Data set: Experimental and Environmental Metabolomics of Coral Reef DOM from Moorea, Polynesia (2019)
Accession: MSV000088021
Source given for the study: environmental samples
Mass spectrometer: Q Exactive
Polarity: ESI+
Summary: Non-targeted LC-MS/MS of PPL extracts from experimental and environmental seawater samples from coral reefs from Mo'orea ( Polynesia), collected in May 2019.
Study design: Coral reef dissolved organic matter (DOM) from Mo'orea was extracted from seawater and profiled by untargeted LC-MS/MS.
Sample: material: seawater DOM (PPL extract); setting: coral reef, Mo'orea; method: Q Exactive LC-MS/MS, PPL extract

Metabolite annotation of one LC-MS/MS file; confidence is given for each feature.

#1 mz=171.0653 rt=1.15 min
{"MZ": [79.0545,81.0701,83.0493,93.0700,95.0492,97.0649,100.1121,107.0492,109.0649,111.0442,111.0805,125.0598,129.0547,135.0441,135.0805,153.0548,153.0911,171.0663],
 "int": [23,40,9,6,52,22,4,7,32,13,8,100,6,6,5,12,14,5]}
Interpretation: Composition C8H11O4+; not identified further.
Peaks: 79.0545 C6H7+ (C2H4O4 lost); 81.0701 C6H9+ (C2H2O4 lost); 83.0493 C5H7O+ (C3H4O3 lost); 93.0700 C7H9+ (CH2O4 lost); 95.0492 C6H7O+ (C2H4O3 lost); 97.0649 C6H9O+ (C2H2O3 lost); 107.0492 C7H7O+ (CH2O2 + H2O lost); 109.0649 C7H9O+ (CH2O3 lost); 111.0442 C6H7O2+ (C2H4O2 lost); 125.0598 C7H9O2+ (CH2O2 lost); 129.0547 C6H9O3+ (C2H2O lost); 135.0441 C8H7O2+ (2 H2O lost); 153.0548 C8H9O3+ (H2O lost); 171.0663 C8H11O4+ precursor

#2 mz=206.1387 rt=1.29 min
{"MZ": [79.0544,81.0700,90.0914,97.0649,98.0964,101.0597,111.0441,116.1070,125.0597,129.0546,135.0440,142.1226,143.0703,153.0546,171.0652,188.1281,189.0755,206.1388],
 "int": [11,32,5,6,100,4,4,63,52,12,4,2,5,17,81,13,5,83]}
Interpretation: Composition C9H20NO4+; not identified further.
Peaks: 79.0544 C6H7+; 81.0700 C6H9+; 90.0914 C4H12NO+; 97.0649 C6H9O+; 98.0964 C6H12N+; 101.0597 C5H9O2+; 111.0441 C6H7O2+ (C3H13NO2 lost); 116.1070 C6H14NO+ (C3H6O3 lost); 125.0597 C7H9O2+ (C2H11NO2 lost); 129.0546 C6H9O3+ (C3H11NO lost); 143.0703 C7H11O3+ (C2H9NO lost); 188.1281 C9H18NO3+ (H2O lost); 206.1388 C9H20NO4+ precursor

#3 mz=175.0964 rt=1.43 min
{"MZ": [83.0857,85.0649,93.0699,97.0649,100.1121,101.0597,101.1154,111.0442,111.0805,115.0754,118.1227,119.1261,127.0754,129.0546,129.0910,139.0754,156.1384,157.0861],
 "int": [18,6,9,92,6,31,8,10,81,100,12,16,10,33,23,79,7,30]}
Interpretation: Composition C8H15O4+; not identified further.
Peaks: 83.0857 C6H11+ (C2H4O4 lost); 85.0649 C5H9O+ (C3H6O3 lost); 93.0699 C7H9+ (CH6O4 lost); 97.0649 C6H9O+ (C2H6O3 lost); 101.0597 C5H9O2+ (C3H6O2 lost); 111.0442 C6H7O2+ (C2H8O2 lost); 111.0805 C7H11O+ (CH2O2 + H2O lost); 115.0754 C6H11O2+ (C2H4O2 lost); 127.0754 C7H11O2+ (CH4O2 lost); 129.0546 C6H9O3+ (C2H6O lost); 129.0910 C7H13O2+ (CH2O2 lost); 139.0754 C8H11O2+ (2 H2O lost); 157.0861 C8H13O3+ (H2O lost)

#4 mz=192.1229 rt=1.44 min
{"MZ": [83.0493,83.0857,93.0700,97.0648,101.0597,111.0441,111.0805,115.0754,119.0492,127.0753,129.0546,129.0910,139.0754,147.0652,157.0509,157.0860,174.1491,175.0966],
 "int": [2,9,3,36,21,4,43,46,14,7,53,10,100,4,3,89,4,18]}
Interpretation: Likely formula C8H14O4 ([M+NH4]+, ion C8H18NO4+).
Peaks: 83.0857 C6H11+; 97.0648 C6H9O+ (C2H9NO3 lost); 101.0597 C5H9O2+ (C3H9NO2 lost); 111.0441 C6H7O2+ (C2H11NO2 lost); 111.0805 C7H11O+ (CH7NO3 lost); 115.0754 C6H11O2+ (C2H7NO2 lost); 127.0753 C7H11O2+ (CH7NO2 lost); 129.0546 C6H9O3+ (C2H9NO lost); 129.0910 C7H13O2+ (CH5NO2 lost); 139.0754 C8H11O2+ (2 H2O + NH3 lost); 157.0860 C8H13O3+ (H2O + NH3 lost); 175.0966 C8H15O4+ (NH3 lost)

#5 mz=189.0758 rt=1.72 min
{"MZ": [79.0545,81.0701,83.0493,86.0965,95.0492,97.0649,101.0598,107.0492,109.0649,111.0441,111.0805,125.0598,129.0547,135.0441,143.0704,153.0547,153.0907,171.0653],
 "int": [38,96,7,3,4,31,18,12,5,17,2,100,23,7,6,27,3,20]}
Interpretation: Likely formula C8H12O5 ([M+H]+, ion C8H13O5+).
Peaks: 79.0545 C6H7+; 81.0701 C6H9+; 83.0493 C5H7O+; 95.0492 C6H7O+ (C2H6O4 lost); 97.0649 C6H9O+ (C2H4O4 lost); 101.0598 C5H9O2+ (C3H4O3 lost); 107.0492 C7H7O+ (CH6O4 lost); 109.0649 C7H9O+ (CH4O4 lost); 111.0441 C6H7O2+ (C2H6O3 lost); 125.0598 C7H9O2+ (CH2O2 + H2O lost); 129.0547 C6H9O3+ (C2H4O2 lost); 135.0441 C8H7O2+ (3 H2O lost); 143.0704 C7H11O3+ (CH2O2 lost); 153.0547 C8H9O3+ (2 H2O lost); 171.0653 C8H11O4+ (H2O lost)

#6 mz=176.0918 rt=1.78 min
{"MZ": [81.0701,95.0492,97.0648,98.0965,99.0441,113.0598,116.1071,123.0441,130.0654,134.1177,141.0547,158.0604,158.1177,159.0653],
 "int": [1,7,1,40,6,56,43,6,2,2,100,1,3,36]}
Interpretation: Composition C7H14NO4+; not identified further.
Peaks: 95.0492 C6H7O+ (CH7NO3 lost); 99.0441 C5H7O2+ (C2H7NO2 lost); 113.0598 C6H9O2+ (CH5NO2 lost); 123.0441 C7H7O2+ (2 H2O + NH3 lost); 141.0547 C7H9O3+ (H2O + NH3 lost); 159.0653 C7H11O4+ (NH3 lost)

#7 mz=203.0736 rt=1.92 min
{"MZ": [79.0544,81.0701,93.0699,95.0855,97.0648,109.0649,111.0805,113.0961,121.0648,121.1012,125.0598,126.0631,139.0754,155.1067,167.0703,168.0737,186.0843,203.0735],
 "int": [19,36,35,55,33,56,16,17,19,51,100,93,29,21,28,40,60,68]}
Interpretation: Composition C9H15O3S+; not identified further. Another ion of the same compound would help confirm this.
Peaks: 79.0544 C6H7+; 81.0701 C6H9+; 93.0699 C7H9+; 95.0855 C7H11+; 97.0648 C6H9O+; 109.0649 C7H9O+ (C2H6O2S lost); 111.0805 C7H11O+ (C2H4O2S lost); 113.0961 C7H13O+ (C2H2O2S lost); 121.0648 C8H9O+ (CH6O2S lost); 125.0598 C7H9O2+ (C2H6OS lost); 139.0754 C8H11O2+ (CH4OS lost); 155.1067 C9H15O2+ (OS lost); 167.0703 C9H11O3+ (H4S lost); 203.0735 C9H15O3S+ precursor

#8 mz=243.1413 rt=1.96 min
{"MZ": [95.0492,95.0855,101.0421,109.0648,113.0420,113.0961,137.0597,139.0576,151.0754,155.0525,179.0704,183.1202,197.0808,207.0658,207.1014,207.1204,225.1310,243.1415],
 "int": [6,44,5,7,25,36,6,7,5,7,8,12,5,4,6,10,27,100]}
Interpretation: Ion formula probably C13H23O2S+.
Peaks: 95.0492 C6H7O+; 95.0855 C7H11+; 101.0421 C5H9S+; 109.0648 C7H9O+; 113.0420 C6H9S+; 113.0961 C7H13O+; 137.0597 C8H9O2+; 139.0576 C8H11S+; 151.0754 C9H11O2+ (C4H12S lost); 155.0525 C8H11OS+ (C5H12O lost); 183.1202 C11H19S+ (C2H4O2 lost); 207.1204 C13H19S+ (2 H2O lost); 225.1310 C13H21OS+ (H2O lost); 243.1415 C13H23O2S+ precursor

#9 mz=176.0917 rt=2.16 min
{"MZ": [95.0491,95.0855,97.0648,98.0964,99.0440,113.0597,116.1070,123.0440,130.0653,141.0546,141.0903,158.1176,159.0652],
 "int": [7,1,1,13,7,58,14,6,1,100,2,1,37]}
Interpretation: Likely formula C7H10O4 ([M+NH4]+, ion C7H14NO4+).
Peaks: 95.0491 C6H7O+ (CH7NO3 lost); 99.0440 C5H7O2+ (C2H7NO2 lost); 113.0597 C6H9O2+ (CH5NO2 lost); 123.0440 C7H7O2+ (2 H2O + NH3 lost); 141.0546 C7H9O3+ (H2O + NH3 lost); 159.0652 C7H11O4+ (NH3 lost)

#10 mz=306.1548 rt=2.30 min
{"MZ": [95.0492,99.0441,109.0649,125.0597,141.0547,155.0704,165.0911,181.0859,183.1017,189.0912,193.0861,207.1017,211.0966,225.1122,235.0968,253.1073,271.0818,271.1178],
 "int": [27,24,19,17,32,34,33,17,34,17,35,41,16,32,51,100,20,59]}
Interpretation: Composition C13H24NO7+; not identified further.
Peaks: 95.0492 C6H7O+; 99.0441 C5H7O2+; 109.0649 C7H9O+; 125.0597 C7H9O2+; 141.0547 C7H9O3+; 155.0704 C8H11O3+; 165.0911 C10H13O2+; 181.0859 C10H13O3+; 183.1017 C10H15O3+; 189.0912 C12H13O2+; 193.0861 C11H13O3+; 207.1017 C12H15O3+ (CH9NO4 lost); 211.0966 C11H15O4+ (C2H9NO3 lost); 225.1122 C12H17O4+ (CH7NO3 lost); 235.0968 C13H15O4+ (H9NO3 lost); 253.1073 C13H17O5+ (2 H2O + NH3 lost); 271.1178 C13H19O6+ (H2O + NH3 lost)

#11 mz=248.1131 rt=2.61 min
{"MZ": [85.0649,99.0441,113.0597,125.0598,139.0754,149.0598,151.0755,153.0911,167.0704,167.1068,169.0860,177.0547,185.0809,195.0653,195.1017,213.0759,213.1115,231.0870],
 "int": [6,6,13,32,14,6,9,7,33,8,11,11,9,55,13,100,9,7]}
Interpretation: Likely formula C10H14O6 ([M+NH4]+, ion C10H18NO6+).
Peaks: 85.0649 C5H9O+; 99.0441 C5H7O2+; 113.0597 C6H9O2+; 125.0598 C7H9O2+; 139.0754 C8H11O2+; 149.0598 C9H9O2+ (CH9NO4 lost); 151.0755 C9H11O2+ (CH7NO4 lost); 153.0911 C9H13O2+ (CH5NO4 lost); 167.0704 C9H11O3+ (CH7NO3 lost); 169.0860 C9H13O3+ (CH5NO3 lost); 177.0547 C10H9O3+ (H9NO3 lost); 185.0809 C9H13O4+ (CH5NO2 lost); 195.0653 C10H11O4+ (2 H2O + NH3 lost); 213.0759 C10H13O5+ (H2O + NH3 lost); 231.0870 C10H15O6+ (NH3 lost)

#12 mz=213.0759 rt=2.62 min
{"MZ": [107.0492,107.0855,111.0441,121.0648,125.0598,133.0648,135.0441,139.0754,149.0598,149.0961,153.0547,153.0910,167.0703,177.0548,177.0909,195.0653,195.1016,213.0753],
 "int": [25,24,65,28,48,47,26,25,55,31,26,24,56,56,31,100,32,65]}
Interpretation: Composition C10H13O5+; not identified further. May be an in-source fragment of 11.
Peaks: 107.0492 C7H7O+; 107.0855 C8H11+; 111.0441 C6H7O2+; 121.0648 C8H9O+ (C2H4O4 lost); 125.0598 C7H9O2+ (C3H4O3 lost); 133.0648 C9H9O+ (CH4O4 lost); 135.0441 C8H7O2+ (C2H6O3 lost); 139.0754 C8H11O2+ (C2H2O3 lost); 149.0598 C9H9O2+ (CH2O2 + H2O lost); 153.0547 C8H9O3+ (C2H4O2 lost); 167.0703 C9H11O3+ (CH2O2 lost); 177.0548 C10H9O3+ (2 H2O lost); 195.0653 C10H11O4+ (H2O lost); 213.0753 C10H13O5+ precursor

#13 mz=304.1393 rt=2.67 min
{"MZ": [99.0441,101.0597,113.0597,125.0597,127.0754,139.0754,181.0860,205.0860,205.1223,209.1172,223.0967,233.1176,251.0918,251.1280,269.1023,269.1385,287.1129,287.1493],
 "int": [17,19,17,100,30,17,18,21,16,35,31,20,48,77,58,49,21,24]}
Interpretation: Likely formula C13H18O7 ([M+NH4]+, ion C13H22NO7+).
Peaks: 99.0441 C5H7O2+; 101.0597 C5H9O2+; 113.0597 C6H9O2+; 125.0597 C7H9O2+; 127.0754 C7H11O2+; 139.0754 C8H11O2+; 181.0860 C10H13O3+; 205.0860 C12H13O3+ (CH9NO4 lost); 209.1172 C12H17O3+ (CH5NO4 lost); 223.0967 C12H15O4+ (CH7NO3 lost); 251.0918 C13H15O5+ (2 H2O + NH3 lost); 269.1023 C13H17O6+ (H2O + NH3 lost); 287.1129 C13H19O7+ (NH3 lost)

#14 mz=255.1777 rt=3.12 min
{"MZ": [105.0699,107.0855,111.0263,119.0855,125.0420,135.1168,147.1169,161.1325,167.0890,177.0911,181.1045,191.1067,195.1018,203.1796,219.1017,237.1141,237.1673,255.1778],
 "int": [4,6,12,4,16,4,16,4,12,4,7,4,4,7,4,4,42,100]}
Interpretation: Ion formula probably C15H27OS+.
Peaks: 105.0699 C8H9+; 107.0855 C8H11+; 111.0263 C6H7S+; 119.0855 C9H11+; 125.0420 C7H9S+; 135.1168 C10H15+; 147.1169 C11H15+; 161.1325 C12H17+ (C3H10OS lost); 167.0890 C10H15S+ (C5H12O lost); 181.1045 C11H17S+ (C4H10O lost); 203.1796 C15H23+ (H4OS lost); 237.1673 C15H25S+ (H2O lost); 255.1778 C15H27OS+ precursor

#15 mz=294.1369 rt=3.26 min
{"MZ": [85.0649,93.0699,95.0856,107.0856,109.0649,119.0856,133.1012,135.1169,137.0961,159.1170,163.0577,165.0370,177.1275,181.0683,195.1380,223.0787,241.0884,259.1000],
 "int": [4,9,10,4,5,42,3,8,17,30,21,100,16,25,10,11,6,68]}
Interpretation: Likely formula C12H20O5S ([M+NH4]+, ion C12H24NO5S+).
Peaks: 93.0699 C7H9+; 95.0856 C7H11+; 109.0649 C7H9O+; 119.0856 C9H11+; 135.1169 C10H15+; 137.0961 C9H13O+; 159.1170 C12H15+; 163.0577 C10H11S+; 165.0370 C9H9OS+; 181.0683 C10H13OS+; 195.1380 C12H19O2+ (H5NO3S lost); 223.0787 C12H15O2S+ (H9NO3 lost); 259.1000 C12H19O4S+ (H2O + NH3 lost)

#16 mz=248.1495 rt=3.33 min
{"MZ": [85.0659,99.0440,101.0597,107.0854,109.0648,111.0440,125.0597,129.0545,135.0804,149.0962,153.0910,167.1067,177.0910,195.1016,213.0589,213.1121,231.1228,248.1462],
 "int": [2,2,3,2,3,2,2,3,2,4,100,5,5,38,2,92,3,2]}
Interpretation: Composition C11H22NO5+; not identified further.
Peaks: 153.0910 C9H13O2+ (C2H9NO3 lost); 167.1067 C10H15O2+ (CH7NO3 lost); 177.0910 C11H13O2+ (H9NO3 lost); 195.1016 C11H15O3+ (2 H2O + NH3 lost); 213.1121 C11H17O4+ (H2O + NH3 lost)

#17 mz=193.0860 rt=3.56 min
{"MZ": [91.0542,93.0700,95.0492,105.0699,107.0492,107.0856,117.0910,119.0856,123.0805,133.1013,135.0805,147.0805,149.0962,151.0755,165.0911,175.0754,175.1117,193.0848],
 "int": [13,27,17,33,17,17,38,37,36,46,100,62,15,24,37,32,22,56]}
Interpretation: Composition C11H13O3+; not identified further.
Peaks: 91.0542 C7H7+; 93.0700 C7H9+; 95.0492 C6H7O+ (C5H6O2 lost); 105.0699 C8H9+ (C3H4O3 lost); 107.0492 C7H7O+ (C4H6O2 lost); 107.0856 C8H11+ (C3H2O3 lost); 119.0856 C9H11+ (C2H2O3 lost); 147.0805 C10H11O+ (CH2O2 lost); 151.0755 C9H11O2+ (C2H2O lost); 165.0911 C10H13O2+ (CO lost); 175.0754 C11H11O2+ (H2O lost); 193.0848 C11H13O3+ precursor

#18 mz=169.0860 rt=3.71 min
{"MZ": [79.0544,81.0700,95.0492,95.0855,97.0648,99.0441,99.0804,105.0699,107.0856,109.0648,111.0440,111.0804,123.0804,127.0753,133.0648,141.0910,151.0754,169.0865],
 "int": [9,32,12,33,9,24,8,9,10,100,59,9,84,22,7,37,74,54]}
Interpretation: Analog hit: 3,4-dihydroxyphenylglycol | OCC(O)c1ccc(O)c(O)c1 | [M+H-H2O]+ | delta +16.0313 | +CH4. Ion formula C9H13O3+. Treat the relationship as a lead only.
Peaks: 79.0544 C6H7+ (C3H6O3 lost); 81.0700 C6H9+ (C3H4O3 lost); 95.0492 C6H7O+ (C3H6O2 lost); 95.0855 C7H11+ (C2H2O3 lost); 97.0648 C6H9O+ (C3H4O2 lost); 99.0804 C6H11O+ (C3H2O2 lost); 107.0856 C8H11+ (CH2O3 lost); 109.0648 C7H9O+ (C2H4O2 lost); 111.0440 C6H7O2+ (C3H6O lost); 111.0804 C7H11O+ (C2H2O2 lost); 127.0753 C7H11O2+ (C2H2O lost); 141.0910 C8H13O2+ (CO lost); 151.0754 C9H11O2+ (H2O lost); 169.0865 C9H13O3+ precursor

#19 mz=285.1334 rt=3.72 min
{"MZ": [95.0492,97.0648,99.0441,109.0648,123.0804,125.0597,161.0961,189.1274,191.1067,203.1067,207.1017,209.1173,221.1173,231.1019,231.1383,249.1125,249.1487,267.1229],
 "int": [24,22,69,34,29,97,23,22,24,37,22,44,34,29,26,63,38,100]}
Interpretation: Composition C14H21O6+; not identified further.
Peaks: 95.0492 C6H7O+; 97.0648 C6H9O+; 99.0441 C5H7O2+; 109.0648 C7H9O+; 125.0597 C7H9O2+; 161.0961 C11H13O+; 189.1274 C13H17O+ (CH4O5 lost); 191.1067 C12H15O2+ (C2H6O4 lost); 203.1067 C13H15O2+ (CH6O4 lost); 207.1017 C12H15O3+ (C2H6O3 lost); 209.1173 C12H17O3+ (C2H4O3 lost); 221.1173 C13H17O3+ (CH2O2 + H2O lost); 231.1019 C14H15O3+ (3 H2O lost); 249.1125 C14H17O4+ (2 H2O lost); 267.1229 C14H19O5+ (H2O lost)

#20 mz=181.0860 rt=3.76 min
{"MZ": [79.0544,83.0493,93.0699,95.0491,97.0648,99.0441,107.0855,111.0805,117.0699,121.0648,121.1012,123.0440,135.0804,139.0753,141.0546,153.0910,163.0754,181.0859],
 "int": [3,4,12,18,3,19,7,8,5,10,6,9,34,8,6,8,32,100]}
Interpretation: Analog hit: 3,4-dihydroxyphenylglycol | OCC(O)c1ccc(O)c(O)c1 | [M+H-H2O]+ | delta +28.0313 | +C2H4. That gives C10H13O3+. The scaffold is a hypothesis.
Peaks: 79.0544 C6H7+; 83.0493 C5H7O+ (C5H6O2 lost); 93.0699 C7H9+ (C3H4O3 lost); 95.0491 C6H7O+ (C4H6O2 lost); 97.0648 C6H9O+ (C4H4O2 lost); 107.0855 C8H11+ (C2H2O3 lost); 111.0805 C7H11O+ (C3H2O2 lost); 121.0648 C8H9O+ (C2H4O2 lost); 123.0440 C7H7O2+ (C3H6O lost); 139.0753 C8H11O2+ (C2H2O lost); 153.0910 C9H13O2+ (CO lost); 163.0754 C10H11O2+ (H2O lost); 181.0859 C10H13O3+ precursor

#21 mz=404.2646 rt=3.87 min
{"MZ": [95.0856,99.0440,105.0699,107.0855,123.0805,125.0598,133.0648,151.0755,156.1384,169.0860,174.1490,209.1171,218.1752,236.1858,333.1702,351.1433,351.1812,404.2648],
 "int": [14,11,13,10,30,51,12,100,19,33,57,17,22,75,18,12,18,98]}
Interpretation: Ion formula probably C20H38NO7+.
Peaks: 95.0856 C7H11+; 99.0440 C5H7O2+; 105.0699 C8H9+; 107.0855 C8H11+; 125.0598 C7H9O2+; 133.0648 C9H9O+; 151.0755 C9H11O2+; 156.1384 C9H18NO+; 169.0860 C9H13O3+; 174.1490 C9H20NO2+; 209.1171 C12H17O3+; 218.1752 C11H24NO3+; 236.1858 C11H26NO4+; 404.2648 C20H38NO7+ precursor

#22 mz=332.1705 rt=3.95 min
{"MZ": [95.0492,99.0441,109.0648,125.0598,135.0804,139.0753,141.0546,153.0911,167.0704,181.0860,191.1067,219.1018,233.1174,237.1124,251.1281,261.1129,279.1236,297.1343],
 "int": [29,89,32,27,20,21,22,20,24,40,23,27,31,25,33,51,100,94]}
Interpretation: Composition C15H26NO7+; not identified further.
Peaks: 95.0492 C6H7O+; 99.0441 C5H7O2+; 109.0648 C7H9O+; 125.0598 C7H9O2+; 139.0753 C8H11O2+; 141.0546 C7H9O3+; 153.0911 C9H13O2+; 167.0704 C9H11O3+; 181.0860 C10H13O3+; 191.1067 C12H15O2+; 219.1018 C13H15O3+; 233.1174 C14H17O3+ (CH9NO4 lost); 237.1124 C13H17O4+ (C2H9NO3 lost); 251.1281 C14H19O4+ (CH7NO3 lost); 261.1129 C15H17O4+ (H9NO3 lost); 279.1236 C15H19O5+ (2 H2O + NH3 lost); 297.1343 C15H21O6+ (H2O + NH3 lost)

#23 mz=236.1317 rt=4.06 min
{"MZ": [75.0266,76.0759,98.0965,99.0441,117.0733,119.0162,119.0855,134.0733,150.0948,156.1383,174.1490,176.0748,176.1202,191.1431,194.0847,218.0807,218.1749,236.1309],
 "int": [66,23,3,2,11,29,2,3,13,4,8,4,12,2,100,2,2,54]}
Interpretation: Formula C10H21NO3S ([M+H]+), rings plus double bonds: 1. No structure assigned.
Peaks: 75.0266 C3H7S+; 76.0759 C3H10NO+; 117.0733 C6H13S+; 119.0162 C4H7O2S+; 150.0948 C6H16NOS+ (C4H6O2 lost); 174.1490 C9H20NO2+ (CH2OS lost); 194.0847 C7H16NO3S+ (C3H6 lost); 236.1309 C10H22NO3S+ precursor

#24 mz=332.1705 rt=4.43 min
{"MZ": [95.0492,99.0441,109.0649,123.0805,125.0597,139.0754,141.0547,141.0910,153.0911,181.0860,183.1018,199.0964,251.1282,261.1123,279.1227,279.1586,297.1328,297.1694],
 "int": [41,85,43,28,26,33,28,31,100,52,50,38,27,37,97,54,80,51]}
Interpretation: Likely formula C15H22O7 ([M+NH4]+, ion C15H26NO7+).
Peaks: 95.0492 C6H7O+; 99.0441 C5H7O2+; 109.0649 C7H9O+; 125.0597 C7H9O2+; 139.0754 C8H11O2+; 141.0547 C7H9O3+; 141.0910 C8H13O2+; 153.0911 C9H13O2+; 181.0860 C10H13O3+; 183.1018 C10H15O3+; 199.0964 C10H15O4+; 251.1282 C14H19O4+ (CH7NO3 lost); 261.1123 C15H17O4+ (H9NO3 lost); 279.1227 C15H19O5+ (2 H2O + NH3 lost); 297.1328 C15H21O6+ (H2O + NH3 lost)

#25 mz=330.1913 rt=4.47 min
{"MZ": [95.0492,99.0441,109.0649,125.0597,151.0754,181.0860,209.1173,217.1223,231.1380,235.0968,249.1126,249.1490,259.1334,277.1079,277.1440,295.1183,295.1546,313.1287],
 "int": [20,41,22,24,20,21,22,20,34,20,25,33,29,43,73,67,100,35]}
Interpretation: Likely formula C16H24O6 ([M+NH4]+, ion C16H28NO6+).
Peaks: 95.0492 C6H7O+; 99.0441 C5H7O2+; 109.0649 C7H9O+; 125.0597 C7H9O2+; 151.0754 C9H11O2+; 181.0860 C10H13O3+; 209.1173 C12H17O3+; 217.1223 C14H17O2+; 231.1380 C15H19O2+ (CH9NO4 lost); 235.0968 C13H15O4+ (C3H13NO2 lost); 249.1126 C14H17O4+ (C2H11NO2 lost); 249.1490 C15H21O3+ (CH7NO3 lost); 259.1334 C16H19O3+ (H9NO3 lost); 277.1440 C16H21O4+ (2 H2O + NH3 lost); 295.1546 C16H23O5+ (H2O + NH3 lost)

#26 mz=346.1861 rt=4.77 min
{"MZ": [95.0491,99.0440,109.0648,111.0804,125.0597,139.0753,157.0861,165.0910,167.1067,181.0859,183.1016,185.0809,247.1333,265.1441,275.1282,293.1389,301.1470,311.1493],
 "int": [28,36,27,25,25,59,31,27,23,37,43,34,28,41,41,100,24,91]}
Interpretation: Likely formula C16H24O7 ([M+NH4]+, ion C16H28NO7+).
Peaks: 95.0491 C6H7O+; 99.0440 C5H7O2+; 109.0648 C7H9O+; 111.0804 C7H11O+; 125.0597 C7H9O2+; 139.0753 C8H11O2+; 157.0861 C8H13O3+; 165.0910 C10H13O2+; 167.1067 C10H15O2+; 181.0859 C10H13O3+; 183.1016 C10H15O3+; 185.0809 C9H13O4+; 247.1333 C15H19O3+ (CH9NO4 lost); 265.1441 C15H21O4+ (CH7NO3 lost); 275.1282 C16H19O4+ (H9NO3 lost); 293.1389 C16H21O5+ (2 H2O + NH3 lost); 311.1493 C16H23O6+ (H2O + NH3 lost)

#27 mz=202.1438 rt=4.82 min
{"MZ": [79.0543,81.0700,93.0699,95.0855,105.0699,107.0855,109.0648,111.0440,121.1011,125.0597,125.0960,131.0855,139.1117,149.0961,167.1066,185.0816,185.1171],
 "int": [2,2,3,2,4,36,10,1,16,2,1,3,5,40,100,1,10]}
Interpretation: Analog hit: gamma-Decalactone | CCCCCCC1CCC(=O)O1 | [M+NH4]+ | delta +13.9793 | +O -H2. Likely C10H16O3, observed as [M+NH4]+. The link is tentative.
Peaks: 81.0700 C6H9+; 93.0699 C7H9+; 95.0855 C7H11+; 107.0855 C8H11+ (C2H9NO3 lost); 109.0648 C7H9O+ (C3H11NO2 lost); 111.0440 C6H7O2+ (C4H13NO lost); 125.0597 C7H9O2+ (C3H11NO lost); 125.0960 C8H13O+ (C2H7NO2 lost); 167.1066 C10H15O2+ (H2O + NH3 lost); 185.1171 C10H17O3+ (NH3 lost)

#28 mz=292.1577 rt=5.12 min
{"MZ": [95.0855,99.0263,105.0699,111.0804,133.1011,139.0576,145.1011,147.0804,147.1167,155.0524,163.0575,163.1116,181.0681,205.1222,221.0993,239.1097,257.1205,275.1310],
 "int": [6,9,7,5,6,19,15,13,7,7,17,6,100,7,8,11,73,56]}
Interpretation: Composition C13H26NO4S+; not identified further.
Peaks: 95.0855 C7H11+; 99.0263 C5H7S+; 105.0699 C8H9+; 111.0804 C7H11O+; 139.0576 C8H11S+; 145.1011 C11H13+; 147.0804 C10H11O+; 147.1167 C11H15+; 155.0524 C8H11OS+; 163.0575 C10H11S+; 163.1116 C11H15O+; 181.0681 C10H13OS+; 205.1222 C13H17O2+ (H9NO2S lost); 221.0993 C13H17OS+ (H9NO3 lost); 239.1097 C13H19O2S+ (2 H2O + NH3 lost); 257.1205 C13H21O3S+ (H2O + NH3 lost); 275.1310 C13H23O4S+ (NH3 lost)

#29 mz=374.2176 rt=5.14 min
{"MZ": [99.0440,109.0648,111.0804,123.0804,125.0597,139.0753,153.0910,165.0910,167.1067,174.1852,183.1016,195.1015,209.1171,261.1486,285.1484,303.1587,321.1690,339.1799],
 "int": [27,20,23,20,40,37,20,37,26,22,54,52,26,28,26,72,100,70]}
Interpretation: Composition C18H32NO7+; not identified further.
Peaks: 99.0440 C5H7O2+; 109.0648 C7H9O+; 111.0804 C7H11O+; 125.0597 C7H9O2+; 139.0753 C8H11O2+; 153.0910 C9H13O2+; 165.0910 C10H13O2+; 167.1067 C10H15O2+; 174.1852 C10H24NO+; 183.1016 C10H15O3+; 195.1015 C11H15O3+; 209.1171 C12H17O3+; 261.1486 C16H21O3+; 285.1484 C18H21O3+ (H11NO4 lost); 303.1587 C18H23O4+ (H9NO3 lost); 321.1690 C18H25O5+ (2 H2O + NH3 lost); 339.1799 C18H27O6+ (H2O + NH3 lost)
